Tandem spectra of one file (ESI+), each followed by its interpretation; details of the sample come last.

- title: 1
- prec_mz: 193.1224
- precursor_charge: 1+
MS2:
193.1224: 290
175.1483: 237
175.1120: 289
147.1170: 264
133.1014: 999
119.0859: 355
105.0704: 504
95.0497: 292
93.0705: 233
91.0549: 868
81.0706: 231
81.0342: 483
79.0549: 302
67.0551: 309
Composition C12H17O2+; not identified further. Collision energy 27.5.
Peak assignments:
  67.0551 C5H7+
  79.0549 C6H7+
  81.0342 C5H5O+
  81.0706 C6H9+
  91.0549 C7H7+
  93.0705 C7H9+
  95.0497 C6H7O+ (loss of C6H10O)
  105.0704 C8H9+ (loss of C4H8O2)
  119.0859 C9H11+ (loss of C3H6O2)
  133.1014 C10H13+ (loss of C2H4O2)
  147.1170 C11H15+ (loss of CH2O2)
  175.1120 C12H15O+ (loss of H2O)
  193.1224 C12H17O2+ precursor

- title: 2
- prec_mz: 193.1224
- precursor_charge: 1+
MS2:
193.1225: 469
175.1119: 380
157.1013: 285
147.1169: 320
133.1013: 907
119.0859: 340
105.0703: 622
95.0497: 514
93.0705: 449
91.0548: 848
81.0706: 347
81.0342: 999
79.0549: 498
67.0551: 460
Composition C12H17O2+; not identified further. Collision energy 27.5.
Peak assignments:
  67.0551 C5H7+
  79.0549 C6H7+
  81.0342 C5H5O+
  81.0706 C6H9+
  91.0548 C7H7+
  93.0705 C7H9+
  95.0497 C6H7O+ (loss of C6H10O)
  105.0703 C8H9+ (loss of C4H8O2)
  119.0859 C9H11+ (loss of C3H6O2)
  133.1013 C10H13+ (loss of C2H4O2)
  147.1169 C11H15+ (loss of CH2O2)
  157.1013 C12H13+ (loss of 2 H2O)
  175.1119 C12H15O+ (loss of H2O)
  193.1225 C12H17O2+ precursor

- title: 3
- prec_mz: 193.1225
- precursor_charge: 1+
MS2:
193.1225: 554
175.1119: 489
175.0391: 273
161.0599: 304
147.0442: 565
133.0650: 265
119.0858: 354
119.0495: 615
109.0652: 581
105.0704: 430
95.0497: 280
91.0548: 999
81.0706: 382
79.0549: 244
Composition C12H17O2+; not identified further. Collision energy 27.5.
Peak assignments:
  79.0549 C6H7+
  81.0706 C6H9+
  91.0548 C7H7+
  95.0497 C6H7O+ (loss of C6H10O)
  105.0704 C8H9+ (loss of C4H8O2)
  109.0652 C7H9O+ (loss of C5H8O)
  119.0495 C8H7O+ (loss of C4H10O)
  119.0858 C9H11+ (loss of C3H6O2)
  133.0650 C9H9O+ (loss of C3H8O)
  175.1119 C12H15O+ (loss of H2O)
  193.1225 C12H17O2+ precursor
Candidates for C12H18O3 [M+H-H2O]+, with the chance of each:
  Jasmonic acid, CCC=CCC1C(=O)CCC1CC(=O)O, p=0.14
  not listed, p=0.86

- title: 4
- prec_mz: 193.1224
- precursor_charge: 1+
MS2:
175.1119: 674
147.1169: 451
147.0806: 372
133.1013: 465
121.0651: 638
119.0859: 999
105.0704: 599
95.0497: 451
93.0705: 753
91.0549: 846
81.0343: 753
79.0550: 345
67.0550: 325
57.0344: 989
Composition C12H17O2+; not identified further. Collision energy 27.5.
Peak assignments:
  57.0344 C3H5O+
  67.0550 C5H7+
  79.0550 C6H7+
  81.0343 C5H5O+
  91.0549 C7H7+
  93.0705 C7H9+
  95.0497 C6H7O+ (loss of C6H10O)
  105.0704 C8H9+ (loss of C4H8O2)
  119.0859 C9H11+ (loss of C3H6O2)
  121.0651 C8H9O+ (loss of C4H8O)
  133.1013 C10H13+ (loss of C2H4O2)
  147.0806 C10H11O+ (loss of C2H6O)
  147.1169 C11H15+ (loss of CH2O2)
  175.1119 C12H15O+ (loss of H2O)

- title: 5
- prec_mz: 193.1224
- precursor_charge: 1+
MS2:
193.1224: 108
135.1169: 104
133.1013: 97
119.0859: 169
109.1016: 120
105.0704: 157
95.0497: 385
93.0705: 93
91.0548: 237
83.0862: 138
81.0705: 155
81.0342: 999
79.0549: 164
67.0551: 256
Composition C12H17O2+; not identified further. Collision energy 27.5.
Peak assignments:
  67.0551 C5H7+
  79.0549 C6H7+
  81.0342 C5H5O+
  81.0705 C6H9+
  83.0862 C6H11+
  91.0548 C7H7+
  93.0705 C7H9+
  95.0497 C6H7O+ (loss of C6H10O)
  105.0704 C8H9+ (loss of C4H8O2)
  109.1016 C8H13+ (loss of C4H4O2)
  119.0859 C9H11+ (loss of C3H6O2)
  133.1013 C10H13+ (loss of C2H4O2)
  135.1169 C10H15+ (loss of C2H2O2)
  193.1224 C12H17O2+ precursor

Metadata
Source given for the study: Gardenia jasminoides
MS platform: Q Exactive
Title: Reference metabolome of Gardenia jasminoides, several tissues, redundant spectra removed
